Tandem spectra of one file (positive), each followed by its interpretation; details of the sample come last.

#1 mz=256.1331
(41.0381;9351) C3H5+|(69.0698;10000) C5H9+|(88.9113;2189)|(88.9506;2515)|(118.0648;3621) C8H8N+|(143.0730;2047) C10H9N+•|(153.0695;2256) C12H9+|(154.0653;1940) C11H8N+|(156.0797;1989) C11H10N+|(167.0712;2800)|(169.0983;1732)|(180.0812;5947) C13H10N+ loss of C3H8O2|(181.0877;2500) C13H11N+•|(195.1017;3008)
Identity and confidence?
C16H18NO2+; most likely C16H17NO2 as [M+H]+. No structure assigned. It comes off at 363 s.

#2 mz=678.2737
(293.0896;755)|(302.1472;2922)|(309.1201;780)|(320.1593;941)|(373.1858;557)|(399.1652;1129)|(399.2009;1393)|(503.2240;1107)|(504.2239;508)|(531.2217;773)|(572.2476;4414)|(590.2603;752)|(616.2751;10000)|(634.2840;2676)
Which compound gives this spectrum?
No confident match or formula. It comes off at 347 s.

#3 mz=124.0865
(42.0328;1742) C2H4N+ loss of C4H6N2|(42.0541;55)|(42.0645;60)|(56.9649;162)|(62.0094;567)|(67.9347;143)|(81.9367;133)|(83.0598;2532) C4H7N2+ loss of C2H3N|(83.0950;55)|(104.0373;614)|(124.0863;10000) precursor
Which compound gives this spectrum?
Composition C6H10N3+; not identified further. It comes off at 381 s.

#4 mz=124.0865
(41.9263;263)|(42.0332;10000) C2H4N+ loss of C4H6N2|(42.0660;303)|(65.9807;373)|(66.0329;1747) C4H4N+ loss of C2H6N2|(67.9370;106)|(83.0596;4053) C4H7N2+ loss of C2H3N|(107.0604;706) C6H7N2+ loss of NH3|(124.0864;4307) precursor
What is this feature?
Composition C6H10N3+; not identified further. It comes off at 352 s.

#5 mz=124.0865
(42.0336;4021) C2H4N+ loss of C4H6N2|(55.9351;317)|(57.0520;704)|(66.0341;690) C4H4N+ loss of C2H6N2|(81.9383;498)|(83.0603;7690) C4H7N2+ loss of C2H3N|(83.1106;154)|(84.0808;302)|(107.0576;464)|(124.0868;10000) precursor
Best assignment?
Composition C6H10N3+; not identified further. It comes off at 359 s.

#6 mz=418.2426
(74.0236;1982)|(81.0681;1687)|(104.0342;2571)|(109.0993;1779)|(121.1006;2690) C9H13+|(125.0597;2233) C7H9O2+|(143.0706;2175) C7H11O3+|(166.0881;1696)|(175.1120;1858) C12H15O+|(187.1473;3948) C14H19+|(217.1569;1707)|(273.1836;1998) C18H25O2+|(277.1811;1952)|(400.2329;10000) C20H34NO7+ loss of H2O
Which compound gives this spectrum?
Ion formula probably C20H36NO8+. It comes off at 300 s.

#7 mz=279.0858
(119.0499;1519)|(137.0221;1543) C7H5O3+|(160.0526;1965)|(161.0597;4114) C10H9O2+|(177.0539;3240) C10H9O3+|(181.0492;4387) C9H9O4+ loss of C5H6O2|(188.0449;1647)|(189.0537;10000) C11H9O3+ loss of C3H6O3|(191.0683;1940)|(218.0568;5225) C12H10O4+•|(219.0649;3315) C12H11O4+ loss of C2H4O2|(233.0814;1741)|(234.0502;1558)|(235.0600;3083) C12H11O5+ loss of C2H4O
What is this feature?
C14H15O6+; most likely C14H14O6 as [M+H]+. No structure assigned. It comes off at 318 s.
Possible structures for C14H14O6 [M+H]+ (probability): 30% 3-(5,7-dimethoxy-4-oxochromen-2-yl)propanoic acid, COc1cc(OC)c2c(=O)cc(CCC(=O)O)oc2c1 | 12% COc1cc2oc(CCC(=O)O)cc(=O)c2cc1OC (in silico) | 12% 3-(7,8-dimethoxy-4-oxochromen-2-yl)propanoic acid, COc1ccc2c(=O)cc(CCC(=O)O)oc2c1OC | 46% none of these

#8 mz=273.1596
(41.0379;1344) C3H5+|(69.0696;10000) C5H9+|(118.0650;610) C8H8N+|(130.0650;864) C9H8N+|(144.0794;547) C10H10N+|(146.0602;8721) C9H8NO+|(156.0807;811) C11H10N+|(159.0932;590)|(170.0599;1141) C11H8NO+|(188.0698;4712) C11H10NO2+ loss of C5H11N|(200.1436;773) C14H18N+ loss of C2H3NO2|(214.1228;3108) C14H16NO+ loss of C2H5NO|(217.0953;562)|(256.1335;4766) C16H18NO2+ loss of NH3
Identity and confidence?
C16H21N2O2+; most likely C16H20N2O2 as [M+H]+. No structure assigned. It comes off at 364 s.
Possible structures for C16H20N2O2 [M+H]+ (probability): 5% 2-amino-3-[1-(3-methylbut-2-enyl)indol-3-yl]propanoic acid, CC(C)=CCn1cc(CC(N)C(=O)O)c2ccccc21 | 4% CC(C)=CCc1cccc2[nH]cc(CC(N)C(=O)O)c12 | 3% 7-(3-methylbut-2-enyl)-tryptophan, CC(C)=CCc1cccc2c(CC(N)C(=O)O)c[nH]c12 | 3% R-n-dmat, C=CC(C)(C)n1cc(CC(N)C(=O)O)c2ccccc21 | 85% none of these

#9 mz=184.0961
(43.0169;459) C2H3O+|(83.0478;227)|(84.9611;270)|(98.9696;261)|(111.0796;208) C7H11O+ loss of C2H3NO2|(114.0910;298) C6H12NO+ loss of C3H2O2|(121.0652;626) C8H9O+ loss of CH5NO2|(124.0755;342) C7H10NO+ loss of C2H4O2|(125.0594;3069) C7H9O2+ loss of C2H5NO|(139.0751;2678) C8H11O2+ loss of CH3NO|(142.0861;403) C7H12NO2+ loss of C2H2O|(166.0859;1124) C9H12NO2+ loss of H2O|(167.0705;2037) C9H11O3+ loss of NH3|(184.0964;10000) precursor
Annotation?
C9H14NO3+; most likely C9H13NO3 as [M+H]+. No structure assigned. It comes off at 326 s.
Possible structures for C9H13NO3 [M+H]+ (probability): 15% 3-Aipta, CC(=O)C1=C(O)C(C(C)C)NC1=O | 85% none of these

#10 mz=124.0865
(42.0334;10000) C2H4N+ loss of C4H6N2|(42.0677;332)|(42.9214;559)|(51.0228;248)|(77.0388;2551)|(80.0490;1227) C5H6N+ loss of CH4N2
Annotation?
Composition C6H10N3+; not identified further. It comes off at 379 s.

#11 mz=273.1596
(69.0695;1016) C5H9+|(130.0645;509) C9H8N+|(146.0604;230) C9H8NO+|(159.0923;115)|(170.0585;158)|(188.0705;2578) C11H10NO2+ loss of C5H11N|(200.0691;308) C12H10NO2+ loss of C4H11N|(205.0973;349)|(214.1230;548) C14H16NO+ loss of C2H5NO|(217.0970;1058)|(227.1584;116)|(256.1337;10000) C16H18NO2+ loss of NH3|(256.2125;162)|(273.1611;403) precursor
What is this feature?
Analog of Tryptophan butyl ester (CCCCOC(=O)C(N)Cc1c[nH]c2ccccc12); mass difference +12.0000, +C. Formula C16H20N2O2, [M+H]+. The scaffold is a hypothesis. It comes off at 364 s.

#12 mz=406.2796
(67.0527;3108)|(74.0239;6328) C2H4NO2+|(104.0340;10000) C3H6NO3+|(113.0949;4143) C7H13O+|(126.0554;3118) C6H8NO2+|(127.1109;3147) C8H15O+|(135.0440;4324) C8H7O2+|(159.1157;3235) C12H15+|(261.2235;3809)|(306.2425;4629) C19H32NO2+|(324.2521;3218) C19H34NO3+ loss of CH6O4|(352.2460;4775) C20H34NO4+ loss of 3 H2O|(370.2572;9785) C20H36NO5+ loss of 2 H2O|(388.2682;6191) C20H38NO6+ loss of H2O
Which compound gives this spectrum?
Ion formula probably C20H40NO7+. It comes off at 374 s.

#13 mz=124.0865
(42.0332;6333) C2H4N+ loss of C4H6N2|(42.0672;132)|(55.9333;1097)|(66.0411;123)|(83.0603;9199) C4H7N2+ loss of C2H3N|(83.0898;424)|(83.1062;191)|(106.0054;133)|(107.0584;1713)|(107.0790;232)|(124.0862;10000) precursor
What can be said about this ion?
Composition C6H10N3+; not identified further. It comes off at 298 s.

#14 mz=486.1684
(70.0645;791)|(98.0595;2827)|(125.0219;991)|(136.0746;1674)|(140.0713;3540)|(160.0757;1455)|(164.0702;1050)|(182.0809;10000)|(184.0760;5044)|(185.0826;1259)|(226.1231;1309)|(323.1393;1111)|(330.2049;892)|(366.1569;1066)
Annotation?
Unknown. It comes off at 371 s.

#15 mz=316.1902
(41.0378;1711) C3H5+|(43.0549;1024) C3H7+|(55.0538;1692) C4H7+|(77.0386;5503) C6H5+|(79.0540;4199) C6H7+|(91.0538;10000) C7H7+|(93.0694;7354) C7H9+|(95.0488;4541) C6H7O+|(107.0495;1158) C7H7O+|(107.0843;2874) C8H11+|(119.0483;2642) C8H7O+|(119.0855;1092) C9H11+|(123.0432;3274) C7H7O2+|(136.0741;1787)
Which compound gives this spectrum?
Composition C19H26NO3+; not identified further. It comes off at 330 s.

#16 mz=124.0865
(41.9289;250)|(42.0331;5215) C2H4N+ loss of C4H6N2|(66.0343;1010) C4H4N+ loss of C2H6N2|(67.9348;125)|(81.9400;358)|(82.0117;679)|(83.0602;3542) C4H7N2+ loss of C2H3N|(96.0440;73)|(107.0588;983)|(107.0799;99)|(124.0870;10000) precursor
Which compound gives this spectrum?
Composition C6H10N3+; not identified further. It comes off at 305 s.

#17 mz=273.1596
(41.0380;10000) C3H5+|(69.0697;7832) C5H9+|(115.0538;622) C9H7+|(117.0560;622)|(118.0645;5903) C8H8N+|(130.0647;772) C9H8N+|(132.0801;658) C9H10N+|(143.0731;1809) C10H9N+•|(144.0801;1372) C10H10N+|(146.0603;1824) C9H8NO+|(156.0801;563) C11H10N+|(168.0808;1194) C12H10N+|(181.0890;914)|(196.1120;1316) C14H14N+ loss of C2H7NO2
Best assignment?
Composition C16H21N2O2+; not identified further. It comes off at 361 s.
Possible structures for C16H20N2O2 [M+H]+ (probability): 4% 2-amino-3-[1-(3-methylbut-2-enyl)indol-3-yl]propanoic acid, CC(C)=CCn1cc(CC(N)C(=O)O)c2ccccc21 | 4% R-n-dmat, C=CC(C)(C)n1cc(CC(N)C(=O)O)c2ccccc21 | 4% CC(C)=CCc1cccc2[nH]cc(CC(N)C(=O)O)c12 | 88% none of these

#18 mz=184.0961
(41.0372;3428)|(43.0170;10000) C2H3O+|(55.0175;2632) C3H3O+|(55.0539;2146) C4H7+|(65.0383;1032) C5H5+|(66.0093;1754) C4H2O+•|(83.0477;1023)|(88.9630;1081)|(93.0682;2482)|(94.0645;2532) C6H8N+ loss of C3H6O3|(97.9906;999)|(105.0685;2213)|(115.0530;820)|(126.0167;1608)
Identity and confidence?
Composition C9H14NO3+; not identified further. It comes off at 332 s.

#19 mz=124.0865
(42.0334;10000) C2H4N+ loss of C4H6N2|(42.0585;304)|(53.0373;1133)|(67.9344;690)|(80.0487;1107) C5H6N+ loss of CH4N2|(83.0595;4849) C4H7N2+ loss of C2H3N|(83.1073;170)|(84.0869;334)|(84.1002;131)|(109.0871;444)|(124.0873;4651) precursor
What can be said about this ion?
Composition C6H10N3+; not identified further. It comes off at 321 s.

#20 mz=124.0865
(42.0330;10000) C2H4N+ loss of C4H6N2|(42.0583;184)|(55.9334;749)|(67.9348;1449)|(77.0369;994)|(83.0600;5737) C4H7N2+ loss of C2H3N|(124.0875;5791) precursor
Annotation?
Composition C6H10N3+; not identified further. It comes off at 354 s.

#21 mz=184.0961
(43.0170;10000) C2H3O+|(55.0179;1085) C3H3O+|(55.0542;1142) C4H7+|(71.0129;2053) C3H3O2+|(83.0485;4861) C5H7O+|(91.0547;1677) C7H7+ loss of C2H7NO3|(97.0638;3054) C6H9O+ loss of C3H5NO2|(107.0485;2225) C7H7O+ loss of C2H7NO2|(111.0799;1664) C7H11O+ loss of C2H3NO2|(125.0591;3713) C7H9O2+ loss of C2H5NO|(139.0757;3821) C8H11O2+ loss of CH3NO|(142.0500;1257) C6H8NO3+ loss of C3H6|(166.0853;1677) C9H12NO2+ loss of H2O|(167.0679;1148)
Annotation?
C9H14NO3+; most likely C9H13NO3 as [M+H]+. No structure assigned. It comes off at 327 s.
Possible structures for C9H13NO3 [M+H]+ (probability): 41% 3-Aipta, CC(=O)C1=C(O)C(C(C)C)NC1=O | 9% chaetoglocin C, CCC1CNC(=O)C(C(C)=O)=C1O | 3% 4-butanoylpiperidine-2,6-dione, CCCC(=O)C1CC(=O)NC(=O)C1 | 47% none of these

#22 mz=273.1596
(41.0382;10000) C3H5+|(69.0697;7437) C5H9+|(84.9600;878)|(115.0537;1986) C9H7+|(118.0651;5239) C8H8N+|(127.0534;849) C10H7+|(143.0735;806)|(144.0801;1478) C10H10N+|(146.0599;2272) C9H8NO+|(155.0710;966)|(156.0810;750) C11H10N+|(168.0780;1073)|(181.0894;2446)|(182.0968;886) C13H12N+ loss of C3H9NO2
Best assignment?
Composition C16H21N2O2+; not identified further. It comes off at 365 s.
Possible structures for C16H20N2O2 [M+H]+ (probability): 4% 2-amino-3-[1-(3-methylbut-2-enyl)indol-3-yl]propanoic acid, CC(C)=CCn1cc(CC(N)C(=O)O)c2ccccc21 | 4% R-n-dmat, C=CC(C)(C)n1cc(CC(N)C(=O)O)c2ccccc21 | 4% CC(C)=CCc1cccc2[nH]cc(CC(N)C(=O)O)c12 | 88% none of these

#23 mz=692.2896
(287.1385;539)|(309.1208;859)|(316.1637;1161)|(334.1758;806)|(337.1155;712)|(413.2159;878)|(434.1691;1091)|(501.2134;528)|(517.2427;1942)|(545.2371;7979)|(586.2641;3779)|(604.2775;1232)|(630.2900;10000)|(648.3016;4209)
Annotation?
Unassigned. It comes off at 387 s.

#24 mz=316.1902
(43.0536;1771) C3H7+|(69.0700;518) C5H9+|(79.0536;500) C6H7+|(91.0540;503) C7H7+|(93.0698;10000) C7H9+|(107.0840;1863)|(135.1166;8228) C10H15+|(165.0544;2498) C9H9O3+|(188.1038;633)|(217.0855;485) C13H13O3+ loss of C6H13N|(243.1009;826) C15H15O3+ loss of C4H11N|(253.1574;844) C18H21O+ loss of CH5NO2|(299.1645;3857) C19H23O3+ loss of NH3|(316.1880;1140) precursor
Annotation?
Composition C19H26NO3+; not identified further. It comes off at 330 s.

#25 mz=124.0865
(42.0333;10000) C2H4N+ loss of C4H6N2|(42.0654;163)|(55.9340;1193)|(67.9347;701)|(83.0608;6885) C4H7N2+ loss of C2H3N|(104.0087;407)|(107.0604;1098) C6H7N2+ loss of NH3|(124.0862;4727) precursor
Identity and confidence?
Composition C6H10N3+; not identified further. It comes off at 294 s.

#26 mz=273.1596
(41.0385;1492) C3H5+|(69.0695;10000) C5H9+|(118.0650;636) C8H8N+|(130.0649;961) C9H8N+|(143.0740;573)|(144.0804;2231) C10H10N+|(146.0601;9644) C9H8NO+|(156.0802;501) C11H10N+|(170.0599;608) C11H8NO+|(188.0703;3728) C11H10NO2+ loss of C5H11N|(200.0691;485) C12H10NO2+ loss of C4H11N|(212.1429;672) C15H18N+ loss of CH3NO2|(214.1226;2607) C14H16NO+ loss of C2H5NO|(256.1329;5903) C16H18NO2+ loss of NH3
Annotation?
C16H21N2O2+; most likely C16H20N2O2 as [M+H]+. No structure assigned. It comes off at 361 s.
Possible structures for C16H20N2O2 [M+H]+ (probability): 5% 2-amino-3-[1-(3-methylbut-2-enyl)indol-3-yl]propanoic acid, CC(C)=CCn1cc(CC(N)C(=O)O)c2ccccc21 | 4% CC(C)=CCc1cccc2[nH]cc(CC(N)C(=O)O)c12 | 3% 7-(3-methylbut-2-enyl)-tryptophan, CC(C)=CCc1cccc2c(CC(N)C(=O)O)c[nH]c12 | 3% R-n-dmat, C=CC(C)(C)n1cc(CC(N)C(=O)O)c2ccccc21 | 85% none of these

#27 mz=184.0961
(43.0174;10000) C2H3O+|(43.0533;1644) C3H7+|(55.0174;1998) C3H3O+|(55.0545;1306) C4H7+|(79.0544;3611) C6H7+|(83.0489;2478) C5H7O+|(93.0702;1041) C7H9+ loss of C2H5NO3|(97.0277;1456) C5H5O2+ loss of C4H9NO|(97.0643;3467) C6H9O+ loss of C3H5NO2|(100.0383;1226) C4H6NO2+ loss of C5H8O|(121.0654;1064) C8H9O+ loss of CH5NO2|(125.0595;7363) C7H9O2+ loss of C2H5NO|(139.0748;5542) C8H11O2+ loss of CH3NO|(184.0959;2571) precursor
What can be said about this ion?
C9H14NO3+; most likely C9H13NO3 as [M+H]+. No structure assigned. It comes off at 326 s.
Possible structures for C9H13NO3 [M+H]+ (probability): 41% 3-Aipta, CC(=O)C1=C(O)C(C(C)C)NC1=O | 9% chaetoglocin C, CCC1CNC(=O)C(C(C)=O)=C1O | 3% 4-butanoylpiperidine-2,6-dione, CCCC(=O)C1CC(=O)NC(=O)C1 | 47% none of these

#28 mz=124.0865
(42.0335;5928) C2H4N+ loss of C4H6N2|(42.0675;109)|(51.9396;473)|(59.0597;360)|(64.9769;400)|(65.9218;153)|(67.0012;147)|(78.0333;872) C5H4N+ loss of CH6N2|(83.0596;10000) C4H7N2+ loss of C2H3N|(83.0949;173)|(84.0806;375)|(91.0018;220)|(107.0647;133)|(124.0863;3381) precursor
Annotation?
Composition C6H10N3+; not identified further. It comes off at 343 s.

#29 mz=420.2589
(74.0231;6484) C2H4NO2+|(104.0338;4795) C3H6NO3+|(105.0707;1951)|(121.1006;3013) C9H13+|(199.1465;2042)|(261.1854;2505) C17H25O2+|(275.2006;3689) C18H27O2+|(313.1786;2026)|(320.2206;2295) C19H30NO3+|(338.2350;2979)|(348.2156;2415) C20H30NO4+ loss of H8O4|(366.2259;4453) C20H32NO5+ loss of 3 H2O|(384.2381;10000) C20H34NO6+ loss of 2 H2O|(402.2495;2529)
What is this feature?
C20H38NO8+; most likely C20H37NO8 as [M+H]+. No structure assigned. It comes off at 289 s.

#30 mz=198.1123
(41.0381;6050) C3H5+|(43.0173;10000) C2H3O+|(67.0178;4690) C4H3O+|(67.9460;564)|(77.0387;4604) C6H5+|(81.9588;4990)|(82.0649;984) C5H8N+|(83.0118;7485) C4H3O2+|(83.0370;461)|(91.0543;7134) C7H7+|(94.0654;850) C6H8N+|(120.9515;3359)|(123.0109;2220)|(150.9660;1361)
What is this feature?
Composition C10H16NO3+; not identified further. It comes off at 383 s.

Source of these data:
Sample origin: Aspergillus section Flavi
MS platform: Agilent Quadrupole Time-of-Flight LC/MS
Sample: time: 7 days; medium: Czapek yeast agar (CYA); material: agar culture plugs; extract: isopropanol:ethyl acetate (1:3) with 1% formic acid
Project: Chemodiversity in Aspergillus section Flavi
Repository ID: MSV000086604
